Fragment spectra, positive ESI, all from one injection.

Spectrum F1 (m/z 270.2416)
**Top, > 50 %** 96.079 [C6H10N+],98.095 [C6H12N+],124.111 [C8H14N+],234.221 [C16H28N+ (2 H2O lost)],252.232 [C16H30NO+ (H2O lost)]
**High, 20–50 %** 95.084 [C7H11+],235.205 [C16H27O+ (H2O + NH3 lost)],270.242 [C16H32NO2+ precursor]
**Mid, 5–20 %** 100.074 [C5H10NO+],122.095 [C8H12N+],126.090 [C7H12NO+],137.095 [C9H13O+],232.205,253.235
Interpretation: C16H32NO2+; most likely C16H31NO2 as [M+H]+. No structure assigned. (p = 0.98). RT = 7.1 min.
Candidates for C16H31NO2 [M+H]+, with the chance of each: CCCCCCCC1CC(O)CC2(CCCCN2)O1 (in silico): 10% | something else: 90%

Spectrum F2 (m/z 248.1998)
**Top, > 50 %** 124.110 [C8H14N+],234.221
**High, 20–50 %** 235.205,236.237
**Mid, 5–20 %** 95.083 [C7H11+],96.079 [C6H10N+],100.073 [C5H10NO+],109.099 [C8H13+],110.095 [C7H12N+],120.079 [C8H10N+],122.095 [C8H12N+],134.096 [C9H12N+],137.094 [C9H13O+],248.201 [C16H26NO+ precursor]
Interpretation: C16H26NO+; most likely C16H25NO as [M+H]+. No structure assigned. (p = 0.95). RT = 7.1 min.
Candidates for C16H25NO [M+H]+, with the chance of each: 12-epi-lycopodine, CC1CC2CC(=O)C3CCCN4CCCC2C34C1: 18% | CN1C2CCC1CC(C(=O)C1=CCCCCC1)C2: 5% | something else: 77%

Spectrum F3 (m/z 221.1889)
**Top, > 50 %** 95.047 [C6H7O+],95.083 [C7H11+],123.079 [C8H11O+ (C7H14 lost)]
**High, 20–50 %** 97.063 [C6H9O+],105.069 [C8H9+],109.063 [C7H9O+]
**Mid, 5–20 %** 96.088,105.043,107.083 [C8H11+],109.100 [C8H13+],117.068 [C9H9+],119.084 [C9H11+],132.092,221.190 [C15H25O+ precursor]
Interpretation: Composition C15H25O+; not identified further. (p = 1.00). RT = 7.2 min

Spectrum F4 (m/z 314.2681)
**Top, > 50 %** 221.189 [C15H25O+ (C3H11NO2 lost)],268.108
**High, 20–50 %** 95.084 [C7H11+],96.079 [C6H10N+],98.095 [C6H12N+],122.095 [C8H12N+],124.111 [C8H14N+],144.080,282.240 [C17H32NO2+ (CH4O lost)],300.232,314.270
**Mid, 5–20 %** 114.089 [C6H12NO+],240.112,312.169
Interpretation: C18H36NO3+; most likely C18H35NO3 as [M+H]+. No structure assigned. (p = 0.97). RT = 7.6 min

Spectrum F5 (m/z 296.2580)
**Top, > 50 %** 96.079 [C6H10N+]
**High, 20–50 %** 95.084 [C7H11+],221.189 [C15H25O+ (C3H9NO lost)]
**Mid, 5–20 %** 97.082,109.098,122.095 [C8H12N+],124.074 [C7H10NO+],129.101,239.198 [C15H27O2+ (C3H7N lost)],260.236 [C18H30N+ (2 H2O lost)],268.225 [C16H30NO2+ (C2H4 lost)],282.051,296.258 [C18H34NO2+ precursor]
**Low, ≤ 5 %** 278.248 [C18H32NO+ (H2O lost)]
Interpretation: Composition C18H34NO2+; not identified further. (p = 0.97). RT = 7.6 min

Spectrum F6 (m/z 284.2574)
**Top, > 50 %** 124.110 [C8H14N+],234.221 [C16H28N+ (CH6O2 lost)],235.205 [C16H27O+ (CH7NO lost)],252.232 [C16H30NO+ (CH4O lost)]
**High, 20–50 %** 284.258 [C17H34NO2+ precursor]
**Mid, 5–20 %** 95.084 [C7H11+],98.094 [C6H12N+],100.074 [C5H10NO+],122.095 [C8H12N+],125.114,137.095 [C9H13O+],236.208,253.235
**Low, ≤ 5 %** 266.247 [C17H32NO+ (H2O lost)]
Interpretation: C17H34NO2+; most likely C17H33NO2 as [M+H]+. No structure assigned. (p = 0.95). RT = 7.7 min

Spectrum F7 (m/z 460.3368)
**Top, > 50 %** 147.112 [C6H15N2O2+],460.337 [C23H46N3O6+ precursor]
**High, 20–50 %** 129.101,130.085 [C6H12NO2+],234.144
**Mid, 5–20 %** 199.107 [C9H15N2O3+],216.134,286.237 [C16H32NO3+]
**Low, ≤ 5 %** 101.105 [C5H13N2+],131.088,148.115,268.227 [C16H30NO2+],314.232,442.325 [C23H44N3O5+ (H2O lost)]
Interpretation: C23H46N3O6+; most likely C23H45N3O6 as [M+H]+. No structure assigned. (p = 0.97). RT = 7.9 min.
Candidates for C23H45N3O6 [M+H]+, with the chance of each: CCCCCCCCCCCC(O)CC(=O)NC(CO)C(=O)NC(CCCCN)C(=O)O (in silico): 20% | something else: 80%

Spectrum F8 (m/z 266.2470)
**Top, > 50 %** 96.079 [C6H10N+],124.110 [C8H14N+],234.221 [C16H28N+ (CH4O lost)]
**High, 20–50 %** 95.083 [C7H11+],122.095 [C8H12N+],134.095 [C9H12N+],136.110 [C9H14N+],235.206 [C16H27O+ (CH5N lost)],248.237 [C17H30N+ (H2O lost)],252.231 [C16H30NO+ (CH2 lost)],266.248 [C17H32NO+ precursor]
**Mid, 5–20 %** 98.095 [C6H12N+],232.206 [C16H26N+ (CH6O lost)],249.222 [C17H29O+ (NH3 lost)]
Interpretation: Composition C17H32NO+; not identified further. (p = 0.98). RT = 8.0 min

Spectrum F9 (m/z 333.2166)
**Top, > 50 %** 105.068 [C8H9+],184.133 [C10H18NO2+]
**High, 20–50 %** 96.079 [C6H10N+],129.101,212.127 [C11H18NO3+]
**Mid, 5–20 %** 95.084 [C7H11+],122.093,156.138 [C9H18NO+],172.076 [C11H10NO+],185.137,221.190 [C15H25O+],232.206 [C16H26N+],287.211 [C18H27N2O+ (CH2O2 lost)],315.204 [C19H27N2O2+ (H2O lost)]
Interpretation: C19H29N2O3+; most likely C19H28N2O3 as [M+H]+. No structure assigned. (p = 0.90). RT = 8.0 min

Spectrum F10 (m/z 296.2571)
**Top, > 50 %** 98.095 [C6H12N+],124.111 [C8H14N+],278.247 [C18H32NO+ (H2O lost)],296.257 [C18H34NO2+ precursor]
**High, 20–50 %** 134.095 [C9H12N+],260.236 [C18H30N+ (2 H2O lost)]
**Mid, 5–20 %** 95.084 [C7H11+],96.079 [C6H10N+],100.073 [C5H10NO+],111.078 [C7H11O+],126.089 [C7H12NO+],261.220 [C18H29O+ (H2O + NH3 lost)],261.239,279.250
Interpretation: Composition C18H34NO2+; not identified further. (p = 1.00). RT = 8.0 min

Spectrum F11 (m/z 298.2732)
**Top, > 50 %** 98.095 [C6H12N+],124.111 [C8H14N+],262.252 [C18H32N+ (2 H2O lost)],263.237 [C18H31O+ (H2O + NH3 lost)],280.263 [C18H34NO+ (H2O lost)]
**High, 20–50 %** 95.084 [C7H11+],281.266,298.273 [C18H36NO2+ precursor]
**Mid, 5–20 %** 100.074 [C5H10NO+],122.095 [C8H12N+],126.090 [C7H12NO+],134.095 [C9H12N+],137.095 [C9H13O+],264.239
Interpretation: C18H36NO2+; most likely C18H35NO2 as [M+H]+. No structure assigned. (p = 0.96). RT = 8.6 min.
Candidates for C18H35NO2 [M+H]+, with the chance of each: Streptoaminal-9n, CCCCCCCCCC1CC(O)CC2(CCCCN2)O1: 7% | Streptoaminal-9i, CC(C)CCCCCCC1CC(O)CC2(CCCCN2)O1: 5% | something else: 88%

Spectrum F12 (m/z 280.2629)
**Top, > 50 %** 124.111 [C8H14N+]
**High, 20–50 %** 122.095 [C8H12N+],234.221 [C16H28N+ (C2H6O lost)],235.206 [C16H27O+ (C2H7N lost)],252.232 [C16H30NO+ (C2H4 lost)],262.252 [C18H32N+ (H2O lost)],280.263 [C18H34NO+ precursor]
**Mid, 5–20 %** 95.085 [C7H11+],96.079 [C6H10N+],100.075 [C5H10NO+],110.095 [C7H12N+],137.094 [C9H13O+],248.235 [C17H30N+ (CH4O lost)],263.236 [C18H31O+ (NH3 lost)]
Interpretation: Composition C18H34NO+; not identified further. (p = 0.99). RT = 8.7 min

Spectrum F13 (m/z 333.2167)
**Top, > 50 %** 105.068 [C8H9+]
**High, 20–50 %** 122.095 [C8H12N+]
**Mid, 5–20 %** 106.071,156.137 [C9H18NO+],184.133 [C10H18NO2+]
**Low, ≤ 5 %** 103.052,123.098,185.137
Interpretation: C19H29N2O3+; most likely C19H28N2O3 as [M+H]+. No structure assigned. (p = 0.92). RT = 8.9 min

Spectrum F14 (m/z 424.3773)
**Top, > 50 %** 296.256 [C18H34NO2+],424.377 [C26H50NO3+ precursor]
**High, 20–50 %** 124.111 [C8H14N+],234.221 [C16H28N+],252.232 [C16H30NO+]
**Mid, 5–20 %** 150.127 [C10H16N+],223.094,253.237,260.237,278.247 [C18H32NO+],297.261,309.130,337.162
**Low, ≤ 5 %** 310.132
Interpretation: Composition C26H50NO3+; not identified further. (p = 0.92). RT = 10.0 min

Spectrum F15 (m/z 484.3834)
**Top, > 50 %** 133.084 [C6H13O3+]
**High, 20–50 %** 177.112,185.189 [C12H25O+],327.202 [C14H31O8+],467.358 [C24H51O8+ (NH3 lost)]
**Mid, 5–20 %** 99.116 [C7H15+],140.067,141.112,141.162 [C10H21+],221.137 [C10H21O5+],229.217,273.241,468.359,484.383 [C24H54NO8+ precursor]
Interpretation: Composition C24H54NO8+; not identified further. (p = 1.00). RT = 10.3 min

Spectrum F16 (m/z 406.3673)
**Top, > 50 %** 260.237 [C18H30N+],406.368 [C26H48NO2+ precursor]
**High, 20–50 %** 370.347 [C26H44N+ (2 H2O lost)],388.357 [C26H46NO+ (H2O lost)]
**Mid, 5–20 %** 145.089,172.112 [C12H14N+],261.239,389.358
**Low, ≤ 5 %** 134.096,186.126,200.141,264.232,371.351,404.349
Interpretation: C26H48NO2+; most likely C26H47NO2 as [M+H]+. No structure assigned. (p = 0.70). RT = 10.4 min

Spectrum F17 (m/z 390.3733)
**Top, > 50 %** 372.362 [C26H46N+ (H2O lost)],390.371 [C26H48NO+ precursor]
**High, 20–50 %** 248.236 [C17H30N+]
**Mid, 5–20 %** 249.239,260.236 [C18H30N+],373.364,388.356
**Low, ≤ 5 %** 134.095 [C9H12N+],149.022,158.097,160.112 [C11H14N+],174.128,370.346,374.368
Interpretation: C26H48NO+; most likely C26H47NO as [M+H]+. No structure assigned. (p = 0.74). RT = 11.3 min

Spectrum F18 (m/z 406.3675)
**Top, > 50 %** 406.367 [C26H48NO2+ precursor]
**High, 20–50 %** 234.221 [C16H28N+]
**Mid, 5–20 %** 235.226,250.215 [C16H28NO+],260.236 [C18H30N+],262.217 [C17H28NO+],388.355 [C26H46NO+ (H2O lost)]
**Low, ≤ 5 %** 134.096 [C9H12N+],232.206 [C16H26N+],252.229 [C16H30NO+],258.222,261.241,344.330 [C24H42N+ (C2H6O2 lost)],389.360
Interpretation: Tentative composition C26H48NO2+. (p = 0.63). RT = 11.7 min

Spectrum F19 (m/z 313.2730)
**Top, > 50 %** 95.084 [C7H11+],97.099 [C7H13+],109.100 [C8H13+],313.273 [C19H37O3+ precursor]
**High, 20–50 %** 111.115 [C8H15+]
**Mid, 5–20 %** 95.046,107.085 [C8H11+],117.089 [C6H13O2+],123.116 [C9H15+],137.132 [C10H17+],181.160,221.192,239.240,257.251
Interpretation: Composition C19H37O3+; not identified further. (p = 1.00). RT = 12.4 min

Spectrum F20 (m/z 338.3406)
**Top, > 50 %** 95.084 [C7H11+],97.099 [C7H13+],100.074 [C5H10NO+],114.090 [C6H12NO+],121.100 [C9H13+],338.341 [C22H44NO+ precursor]
**High, 20–50 %** 97.063,107.084 [C8H11+],109.100 [C8H13+],111.079,111.115 [C8H15+],128.105 [C7H14NO+],135.116 [C10H15+],149.131 [C11H17+]
Interpretation: [M+H]+ of C22H43NO. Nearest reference: FA 22:1 amide; the fit is partial. RT = 14.3 min

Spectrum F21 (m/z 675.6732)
**Top, > 50 %** 338.341 [C22H44NO+]
**High, 20–50 %** 339.343
**Mid, 5–20 %** 226.952,265.962,303.304 [C22H39+],321.316
**Low, ≤ 5 %** 97.063,97.099 [C7H13+],129.985,135.116,142.121,158.964,184.171,322.320
Interpretation: Composition C44H87N2O2+; not identified further. (p = 0.99). RT = 14.3 min

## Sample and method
Organism: Xenorhabdus
Acquired on: impact
Preparation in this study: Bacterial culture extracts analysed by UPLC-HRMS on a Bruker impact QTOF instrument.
Project: Xenorhabdus Photorhabdus GoetheUni
